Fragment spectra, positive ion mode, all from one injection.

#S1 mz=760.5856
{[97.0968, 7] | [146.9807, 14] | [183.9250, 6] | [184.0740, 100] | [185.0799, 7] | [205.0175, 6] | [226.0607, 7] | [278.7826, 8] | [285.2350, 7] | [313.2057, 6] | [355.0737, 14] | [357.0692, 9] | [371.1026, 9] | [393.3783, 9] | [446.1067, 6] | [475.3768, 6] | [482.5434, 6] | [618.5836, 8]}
C42H83NO8P+; most likely C42H82NO8P as [M+H]+. No structure assigned. Class: Glycerophospholipids. Eluted at 10.6 min.
Peak assignments: 184.0740 C5H15NO4P+; 618.5836 C40H76NO3+

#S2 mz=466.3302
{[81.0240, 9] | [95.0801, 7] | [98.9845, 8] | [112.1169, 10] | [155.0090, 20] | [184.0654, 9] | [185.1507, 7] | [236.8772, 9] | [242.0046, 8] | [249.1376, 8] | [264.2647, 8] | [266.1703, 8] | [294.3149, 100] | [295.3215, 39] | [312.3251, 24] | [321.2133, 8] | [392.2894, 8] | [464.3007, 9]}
Ion formula C23H49NO6P+; adduct and structure open. Class: Glycerophospholipids. Eluted at 7.0 min.
Peak assignments: 98.9845 H4O4P+; 294.3149 C20H40N+; 312.3251 C20H42NO+; 392.2894 C20H43NO4P+ (loss of C3H6O2)

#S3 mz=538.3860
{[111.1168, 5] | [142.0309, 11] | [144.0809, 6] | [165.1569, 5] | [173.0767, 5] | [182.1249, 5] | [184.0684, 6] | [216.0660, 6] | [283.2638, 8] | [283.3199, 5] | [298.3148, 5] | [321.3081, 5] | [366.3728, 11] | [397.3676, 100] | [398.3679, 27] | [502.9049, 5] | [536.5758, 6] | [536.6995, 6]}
Ion formula C27H57NO7P+; adduct and structure open. Class: Glycerophospholipids. Eluted at 8.1 min.
Peak assignments: 111.1168 C8H15+; 144.0809 C10H10N+; 283.2638 C18H35O2+; 366.3728 C24H48NO+; 397.3676 C25H49O3+

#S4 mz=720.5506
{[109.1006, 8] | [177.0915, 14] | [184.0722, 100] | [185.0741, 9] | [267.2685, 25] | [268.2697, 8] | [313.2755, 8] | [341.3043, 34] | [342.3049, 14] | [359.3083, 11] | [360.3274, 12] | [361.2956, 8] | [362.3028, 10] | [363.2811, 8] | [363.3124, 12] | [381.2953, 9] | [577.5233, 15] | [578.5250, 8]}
phosphatidylcholine; PC 31:0; C39H78NO8P; [M+H]+. Eluted at 8.4 min.
Peak assignments: 109.1006 C8H13+; 177.0915 C11H13O2+; 184.0722 C5H15NO4P+; 267.2685 C18H35O+; 341.3043 C21H41O3+; 360.3274 C24H42NO+; 361.2956 C20H41O5+; 578.5250 C33H73NO4P+

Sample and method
Source given for the study: Pseudomonas aeruginosa group
Acquired on: maXis
Run details: health: cystic fibrosis; material: sputum culture in artificial CF medium; setting: pH 5
Project: WinCF pH Experiments
